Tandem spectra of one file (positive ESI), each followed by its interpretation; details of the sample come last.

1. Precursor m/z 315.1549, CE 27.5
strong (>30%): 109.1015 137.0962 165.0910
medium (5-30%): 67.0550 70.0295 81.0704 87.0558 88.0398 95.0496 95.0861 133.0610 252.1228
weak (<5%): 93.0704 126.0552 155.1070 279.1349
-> C14H23N2O6+; most likely C14H22N2O6 as [M+H]+. No structure assigned. (p = 0.92).
Peak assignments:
- 67.0550 C5H7+
- 70.0295 C3H4NO+
- 81.0704 C6H9+
- 87.0558 C3H7N2O+
- 88.0398 C3H6NO2+
- 93.0704 C7H9+
- 95.0496 C6H7O+
- 95.0861 C7H11+
- 109.1015 C8H13+
- 126.0552 C6H8NO2+
- 133.0610 C4H9N2O3+
- 137.0962 C9H13O+
- 155.1070 C9H15O2+
- 165.0910 C10H13O2+
- 252.1228 C13H18NO4+ (loss of CH5NO2)
- 279.1349 C14H19N2O4+ (loss of 2 H2O)

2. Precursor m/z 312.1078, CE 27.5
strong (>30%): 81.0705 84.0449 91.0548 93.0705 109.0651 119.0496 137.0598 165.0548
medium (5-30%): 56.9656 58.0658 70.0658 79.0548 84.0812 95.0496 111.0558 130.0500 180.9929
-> Composition C14H18NO7+; not identified further. Class: Carboxylic acids and derivatives. (p = 1.00).
Peak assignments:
- 58.0658 C3H8N+
- 70.0658 C4H8N+
- 79.0548 C6H7+
- 81.0705 C6H9+
- 84.0449 C4H6NO+
- 84.0812 C5H10N+
- 91.0548 C7H7+
- 93.0705 C7H9+
- 95.0496 C6H7O+
- 109.0651 C7H9O+
- 119.0496 C8H7O+
- 130.0500 C5H8NO3+
- 137.0598 C8H9O2+
- 165.0548 C9H9O3+

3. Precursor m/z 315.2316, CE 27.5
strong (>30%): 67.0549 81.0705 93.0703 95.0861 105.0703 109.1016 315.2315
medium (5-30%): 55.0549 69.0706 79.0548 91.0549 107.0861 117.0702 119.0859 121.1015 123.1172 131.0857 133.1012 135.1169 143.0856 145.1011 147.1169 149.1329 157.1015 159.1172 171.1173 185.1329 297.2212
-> Composition C21H31O2+; not identified further. (p = 1.00).
Peak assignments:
- 55.0549 C4H7+
- 67.0549 C5H7+
- 69.0706 C5H9+
- 79.0548 C6H7+
- 81.0705 C6H9+
- 91.0549 C7H7+
- 93.0703 C7H9+
- 95.0861 C7H11+
- 105.0703 C8H9+
- 107.0861 C8H11+
- 109.1016 C8H13+
- 117.0702 C9H9+
- 119.0859 C9H11+
- 121.1015 C9H13+
- 123.1172 C9H15+
- 131.0857 C10H11+
- 133.1012 C10H13+
- 135.1169 C10H15+
- 143.0856 C11H11+
- 145.1011 C11H13+
- 147.1169 C11H15+
- 149.1329 C11H17+
- 157.1015 C12H13+
- 159.1172 C12H15+
- 171.1173 C13H15+
- 185.1329 C14H17+
- 297.2212 C21H29O+ (loss of H2O)
- 315.2315 precursor

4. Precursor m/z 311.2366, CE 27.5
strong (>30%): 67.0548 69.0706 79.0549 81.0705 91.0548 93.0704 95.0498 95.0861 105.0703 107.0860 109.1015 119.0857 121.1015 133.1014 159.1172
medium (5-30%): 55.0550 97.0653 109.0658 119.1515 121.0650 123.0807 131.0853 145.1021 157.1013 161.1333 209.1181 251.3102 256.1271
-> Composition C22H31O+; not identified further. (p = 0.99).
Candidates, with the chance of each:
- Desogestrel, C#CC1(O)CCC2C3CCC4=CCCCC4C3C(=C)CC21CC as [M+H]+ 0.07
- CC(C=CC=C(C)C1=CC2=C(C)CCCC2(C)CCC1)=CC=O as [M+H]+ 0.07
- CC(C=CC=C(C)C1=CC2=C(CCC1)CCCC2(C)C)=CC=O as [M+H]+ 0.06
- CC12Cc3cocc3CC1CCC1C2CCC2(C)C1CCC2(C)O as [M+H-H2O]+ 0.04
- not listed 0.76
Peak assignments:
- 55.0550 C4H7+
- 67.0548 C5H7+
- 69.0706 C5H9+
- 79.0549 C6H7+
- 81.0705 C6H9+
- 91.0548 C7H7+
- 93.0704 C7H9+
- 95.0498 C6H7O+
- 95.0861 C7H11+
- 97.0653 C6H9O+
- 105.0703 C8H9+
- 107.0860 C8H11+
- 109.0658 C7H9O+
- 109.1015 C8H13+
- 119.0857 C9H11+
- 121.0650 C8H9O+
- 121.1015 C9H13+
- 123.0807 C8H11O+
- 131.0853 C10H11+
- 133.1014 C10H13+
- 145.1021 C11H13+
- 157.1013 C12H13+
- 159.1172 C12H15+
- 161.1333 C12H17+

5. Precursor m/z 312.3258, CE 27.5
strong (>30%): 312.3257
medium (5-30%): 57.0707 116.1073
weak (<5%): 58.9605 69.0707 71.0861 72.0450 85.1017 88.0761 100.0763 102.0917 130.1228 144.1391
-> C20H42NO+; most likely C20H41NO as [M+H]+. No structure assigned. (p = 0.93).
Candidates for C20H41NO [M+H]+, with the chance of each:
- 3,7,11,15-tetramethylhexadecanamide, CC(C)CCCC(C)CCCC(C)CCCC(C)CC(N)=O 0.18
- not listed 0.82
Peak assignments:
- 57.0707 C4H9+
- 69.0707 C5H9+
- 71.0861 C5H11+
- 72.0450 C3H6NO+
- 85.1017 C6H13+
- 88.0761 C4H10NO+
- 100.0763 C5H10NO+
- 102.0917 C5H12NO+
- 116.1073 C6H14NO+
- 130.1228 C7H16NO+
- 144.1391 C8H18NO+
- 312.3257 precursor

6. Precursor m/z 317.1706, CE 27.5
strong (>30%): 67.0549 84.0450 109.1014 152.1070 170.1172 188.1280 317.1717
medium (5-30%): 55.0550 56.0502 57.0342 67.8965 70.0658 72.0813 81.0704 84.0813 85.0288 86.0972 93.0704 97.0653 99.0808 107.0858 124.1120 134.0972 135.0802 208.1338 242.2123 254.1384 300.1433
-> C14H25N2O6+; most likely C14H24N2O6 as [M+H]+. No structure assigned. Class: Carboxylic acids and derivatives. (p = 0.96).
Peak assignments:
- 55.0550 C4H7+
- 56.0502 C3H6N+
- 57.0342 C3H5O+
- 67.0549 C5H7+
- 70.0658 C4H8N+
- 72.0813 C4H10N+
- 81.0704 C6H9+
- 84.0450 C4H6NO+
- 84.0813 C5H10N+
- 85.0288 C4H5O2+
- 86.0972 C5H12N+
- 93.0704 C7H9+
- 97.0653 C6H9O+
- 99.0808 C6H11O+
- 107.0858 C8H11+
- 109.1014 C8H13+
- 124.1120 C8H14N+
- 134.0972 C9H12N+
- 135.0802 C9H11O+
- 152.1070 C9H14NO+
- 170.1172 C9H16NO2+
- 188.1280 C9H18NO3+
- 208.1338 C12H18NO2+
- 254.1384 C13H20NO4+ (loss of CH5NO2)
- 317.1717 precursor

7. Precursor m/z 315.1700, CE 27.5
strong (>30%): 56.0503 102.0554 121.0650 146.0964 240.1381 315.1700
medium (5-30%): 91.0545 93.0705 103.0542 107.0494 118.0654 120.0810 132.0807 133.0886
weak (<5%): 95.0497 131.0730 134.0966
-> C18H23N2O3+; most likely C18H22N2O3 as [M+H]+. No structure assigned. (p = 0.98).
Peak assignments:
- 56.0503 C3H6N+
- 91.0545 C7H7+
- 93.0705 C7H9+
- 95.0497 C6H7O+
- 102.0554 C4H8NO2+
- 103.0542 C8H7+
- 107.0494 C7H7O+
- 118.0654 C8H8N+
- 120.0810 C8H10N+
- 121.0650 C8H9O+
- 132.0807 C9H10N+
- 134.0966 C9H12N+
- 146.0964 C10H12N+
- 240.1381 C16H18NO+ (loss of C2H5NO2)
- 315.1700 precursor

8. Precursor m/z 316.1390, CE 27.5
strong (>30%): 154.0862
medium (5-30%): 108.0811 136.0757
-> Composition C14H22NO7+; not identified further. (p = 0.99).
Peak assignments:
- 108.0811 C7H10N+
- 136.0757 C8H10NO+
- 154.0862 C8H12NO2+

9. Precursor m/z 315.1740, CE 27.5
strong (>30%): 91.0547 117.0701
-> Best ion formula, uncertain: C23H23O+. (p = 0.78).
Peak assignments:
- 91.0547 C7H7+
- 117.0701 C9H9+

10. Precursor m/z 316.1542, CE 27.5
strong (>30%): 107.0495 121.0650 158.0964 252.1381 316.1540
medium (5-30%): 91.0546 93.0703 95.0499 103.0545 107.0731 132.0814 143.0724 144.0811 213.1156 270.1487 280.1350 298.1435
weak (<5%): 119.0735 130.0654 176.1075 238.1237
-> C18H22NO4+; most likely C18H21NO4 as [M+H]+. No structure assigned. (p = 0.99).
Peak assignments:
- 91.0546 C7H7+
- 93.0703 C7H9+
- 95.0499 C6H7O+
- 103.0545 C8H7+
- 107.0495 C7H7O+
- 107.0731 C7H9N+•
- 121.0650 C8H9O+
- 130.0654 C9H8N+
- 132.0814 C9H10N+
- 144.0811 C10H10N+
- 158.0964 C11H12N+
- 176.1075 C11H14NO+
- 238.1237 C16H16NO+ (loss of C2H6O3)
- 252.1381 C17H18NO+ (loss of CH2O2 + H2O)
- 270.1487 C17H20NO2+ (loss of CH2O2)
- 316.1540 precursor

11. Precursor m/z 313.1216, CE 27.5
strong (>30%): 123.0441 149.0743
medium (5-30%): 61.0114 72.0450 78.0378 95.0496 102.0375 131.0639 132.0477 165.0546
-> C14H21N2O4S+; most likely C14H20N2O4S as [M+H]+. No structure assigned. (p = 0.91).
Peak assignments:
- 61.0114 C2H5S+
- 72.0450 C3H6NO+
- 78.0378 C2H8NS+
- 95.0496 C6H7O+
- 102.0375 C4H8NS+
- 123.0441 C7H7O2+
- 131.0639 C5H11N2S+
- 132.0477 C5H10NOS+
- 149.0743 C5H13N2OS+
- 165.0546 C9H9O3+

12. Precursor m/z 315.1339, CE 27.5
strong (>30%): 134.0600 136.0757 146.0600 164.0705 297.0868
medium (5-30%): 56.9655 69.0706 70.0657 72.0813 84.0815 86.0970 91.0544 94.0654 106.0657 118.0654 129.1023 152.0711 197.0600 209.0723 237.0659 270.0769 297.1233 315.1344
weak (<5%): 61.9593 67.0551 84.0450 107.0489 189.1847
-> Composition C17H19N2O4+; not identified further. (p = 0.98).
Peak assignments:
- 67.0551 C5H7+
- 69.0706 C5H9+
- 70.0657 C4H8N+
- 72.0813 C4H10N+
- 84.0450 C4H6NO+
- 84.0815 C5H10N+
- 86.0970 C5H12N+
- 91.0544 C7H7+
- 94.0654 C6H8N+
- 106.0657 C7H8N+
- 107.0489 C7H7O+
- 118.0654 C8H8N+
- 129.1023 C6H13N2O+
- 134.0600 C8H8NO+
- 136.0757 C8H10NO+
- 146.0600 C9H8NO+
- 152.0711 C8H10NO2+
- 164.0705 C9H10NO2+
- 197.0600 C13H9O2+
- 209.0723 C13H9N2O+
- 237.0659 C14H9N2O2+ (loss of C3H10O2)
- 270.0769 C15H12NO4+ (loss of C2H7N)
- 297.1233 C17H17N2O3+ (loss of H2O)
- 315.1344 precursor

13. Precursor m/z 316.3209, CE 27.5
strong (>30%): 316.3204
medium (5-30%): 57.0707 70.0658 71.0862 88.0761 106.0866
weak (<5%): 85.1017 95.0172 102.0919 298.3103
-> Composition C19H42NO2+; not identified further. (p = 1.00).
Peak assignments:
- 57.0707 C4H9+
- 71.0862 C5H11+
- 85.1017 C6H13+
- 298.3103 C19H40NO+ (loss of H2O)
- 316.3204 precursor

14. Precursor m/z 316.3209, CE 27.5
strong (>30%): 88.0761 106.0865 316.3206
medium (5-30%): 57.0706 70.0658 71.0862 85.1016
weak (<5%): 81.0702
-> Composition C19H42NO2+; not identified further. (p = 1.00).
Peak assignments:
- 57.0706 C4H9+
- 71.0862 C5H11+
- 81.0702 C6H9+
- 85.1016 C6H13+
- 316.3206 precursor

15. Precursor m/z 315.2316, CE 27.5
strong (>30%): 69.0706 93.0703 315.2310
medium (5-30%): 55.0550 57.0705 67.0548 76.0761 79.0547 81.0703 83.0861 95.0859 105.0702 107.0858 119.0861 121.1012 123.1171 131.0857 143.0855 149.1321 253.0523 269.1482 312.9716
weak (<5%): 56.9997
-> Composition C21H31O2+; not identified further. (p = 1.00).
Peak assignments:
- 55.0550 C4H7+
- 57.0705 C4H9+
- 67.0548 C5H7+
- 69.0706 C5H9+
- 79.0547 C6H7+
- 81.0703 C6H9+
- 83.0861 C6H11+
- 93.0703 C7H9+
- 95.0859 C7H11+
- 105.0702 C8H9+
- 107.0858 C8H11+
- 119.0861 C9H11+
- 121.1012 C9H13+
- 123.1171 C9H15+
- 131.0857 C10H11+
- 143.0855 C11H11+
- 149.1321 C11H17+
- 315.2310 precursor

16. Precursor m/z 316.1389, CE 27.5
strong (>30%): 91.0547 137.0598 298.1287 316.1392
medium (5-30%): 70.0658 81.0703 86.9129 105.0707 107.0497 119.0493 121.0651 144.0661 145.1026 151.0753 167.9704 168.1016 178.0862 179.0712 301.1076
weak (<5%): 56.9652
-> C14H22NO7+; most likely C14H21NO7 as [M+H]+. No structure assigned. (p = 0.94).
Candidates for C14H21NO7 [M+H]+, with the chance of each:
- Oc1ccc(CCNCC2(O)OCC(O)C(O)C2O)cc1O 0.19
- OCC1OC(O)(CNCCc2ccc(O)c(O)c2)C(O)C1O (in silico) 0.03
- not listed 0.78
Peak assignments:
- 70.0658 C4H8N+
- 81.0703 C6H9+
- 91.0547 C7H7+
- 105.0707 C8H9+
- 107.0497 C7H7O+
- 119.0493 C8H7O+
- 121.0651 C8H9O+
- 137.0598 C8H9O2+
- 144.0661 C6H10NO3+
- 151.0753 C9H11O2+
- 168.1016 C9H14NO2+
- 178.0862 C10H12NO2+
- 179.0712 C10H11O3+
- 298.1287 C14H20NO6+ (loss of H2O)
- 316.1392 precursor

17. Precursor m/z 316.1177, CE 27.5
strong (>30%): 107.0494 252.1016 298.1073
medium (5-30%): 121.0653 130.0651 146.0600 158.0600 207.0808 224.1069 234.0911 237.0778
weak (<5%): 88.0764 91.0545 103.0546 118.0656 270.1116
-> C17H18NO5+; most likely C17H17NO5 as [M+H]+. No structure assigned. (p = 0.92).
Peak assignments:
- 88.0764 C4H10NO+
- 91.0545 C7H7+
- 103.0546 C8H7+
- 107.0494 C7H7O+
- 118.0656 C8H8N+
- 121.0653 C8H9O+
- 130.0651 C9H8N+
- 146.0600 C9H8NO+
- 158.0600 C10H8NO+
- 207.0808 C15H11O+
- 224.1069 C15H14NO+ (loss of C2H4O4)
- 234.0911 C16H12NO+ (loss of CH6O4)
- 252.1016 C16H14NO2+ (loss of CH2O2 + H2O)
- 298.1073 C17H16NO4+ (loss of H2O)

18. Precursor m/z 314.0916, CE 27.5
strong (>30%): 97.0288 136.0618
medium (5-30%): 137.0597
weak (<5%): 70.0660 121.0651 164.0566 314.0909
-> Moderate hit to 5'-Deoxy-5'-(methylsulfinyl)adenosine, C(C1OC(n2cnc3c(N)ncnc32)C(O)C1O)S(C)=O; C11H15N5O4S as [M+H]+. The formula is firmer than the structure. (Nucleosides, nucleotides, and analogues / 5'-deoxyribonucleosides). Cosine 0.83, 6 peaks.
Peak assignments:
- 70.0660 C4H8N+
- 97.0288 C5H5O2+
- 136.0618 C5H6N5+
- 164.0566 C6H6N5O+
- 314.0909 precursor

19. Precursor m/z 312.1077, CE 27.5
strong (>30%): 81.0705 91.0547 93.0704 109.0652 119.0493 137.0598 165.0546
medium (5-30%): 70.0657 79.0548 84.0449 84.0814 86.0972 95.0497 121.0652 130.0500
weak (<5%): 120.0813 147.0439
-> Composition C14H18NO7+; not identified further. Class: Carboxylic acids and derivatives. (p = 1.00).
Peak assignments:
- 70.0657 C4H8N+
- 79.0548 C6H7+
- 81.0705 C6H9+
- 84.0449 C4H6NO+
- 84.0814 C5H10N+
- 86.0972 C5H12N+
- 91.0547 C7H7+
- 93.0704 C7H9+
- 95.0497 C6H7O+
- 109.0652 C7H9O+
- 119.0493 C8H7O+
- 120.0813 C8H10N+
- 121.0652 C8H9O+
- 130.0500 C5H8NO3+
- 137.0598 C8H9O2+
- 147.0439 C9H7O2+
- 165.0546 C9H9O3+

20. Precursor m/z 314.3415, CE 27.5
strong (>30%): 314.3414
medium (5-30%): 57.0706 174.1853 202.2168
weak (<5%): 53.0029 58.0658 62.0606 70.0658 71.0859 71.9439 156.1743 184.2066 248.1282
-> C20H44NO+; most likely C20H43NO as [M+H]+. No structure assigned. Class: Organonitrogen compounds. (p = 0.95).
Candidates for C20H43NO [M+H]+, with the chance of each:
- 2-[decyl(octyl)amino]ethanol, CCCCCCCCCCN(CCO)CCCCCCCC 0.44
- not listed 0.56
Peak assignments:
- 57.0706 C4H9+
- 58.0658 C3H8N+
- 62.0606 C2H8NO+
- 70.0658 C4H8N+
- 71.0859 C5H11+
- 156.1743 C10H22N+
- 174.1853 C10H24NO+
- 184.2066 C12H26N+
- 202.2168 C12H28NO+
- 314.3414 precursor

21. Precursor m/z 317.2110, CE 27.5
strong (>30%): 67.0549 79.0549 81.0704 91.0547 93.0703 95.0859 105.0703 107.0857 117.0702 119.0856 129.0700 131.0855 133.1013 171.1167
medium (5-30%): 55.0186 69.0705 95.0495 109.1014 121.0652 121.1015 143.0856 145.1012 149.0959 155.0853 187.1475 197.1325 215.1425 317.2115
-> Best ion formula, uncertain: C20H29O3+. (p = 0.81).
Peak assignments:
- 55.0186 C3H3O+
- 67.0549 C5H7+
- 69.0705 C5H9+
- 79.0549 C6H7+
- 81.0704 C6H9+
- 91.0547 C7H7+
- 93.0703 C7H9+
- 95.0495 C6H7O+
- 95.0859 C7H11+
- 105.0703 C8H9+
- 107.0857 C8H11+
- 109.1014 C8H13+
- 117.0702 C9H9+
- 119.0856 C9H11+
- 121.0652 C8H9O+
- 121.1015 C9H13+
- 129.0700 C10H9+
- 131.0855 C10H11+
- 133.1013 C10H13+
- 143.0856 C11H11+
- 145.1012 C11H13+
- 149.0959 C10H13O+
- 155.0853 C12H11+
- 171.1167 C13H15+
- 197.1325 C15H17+
- 317.2115 precursor

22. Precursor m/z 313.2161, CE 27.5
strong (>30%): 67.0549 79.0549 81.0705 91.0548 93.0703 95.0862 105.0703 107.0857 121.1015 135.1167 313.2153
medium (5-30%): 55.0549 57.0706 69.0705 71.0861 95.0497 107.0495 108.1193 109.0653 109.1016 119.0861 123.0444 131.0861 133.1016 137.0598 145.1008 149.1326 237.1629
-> Composition C21H29O2+; not identified further. (p = 0.99).
Peak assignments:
- 55.0549 C4H7+
- 57.0706 C4H9+
- 67.0549 C5H7+
- 69.0705 C5H9+
- 71.0861 C5H11+
- 79.0549 C6H7+
- 81.0705 C6H9+
- 91.0548 C7H7+
- 93.0703 C7H9+
- 95.0497 C6H7O+
- 95.0862 C7H11+
- 105.0703 C8H9+
- 107.0495 C7H7O+
- 107.0857 C8H11+
- 109.0653 C7H9O+
- 109.1016 C8H13+
- 119.0861 C9H11+
- 121.1015 C9H13+
- 123.0444 C7H7O2+
- 131.0861 C10H11+
- 133.1016 C10H13+
- 135.1167 C10H15+
- 137.0598 C8H9O2+
- 145.1008 C11H13+
- 149.1326 C11H17+
- 313.2153 precursor

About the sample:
Study organism: Marchantia polymorpha
MS platform: Q Exactive
Project: Reference metabolome of Marchantia polymorpha, several tissues, redundant spectra removed
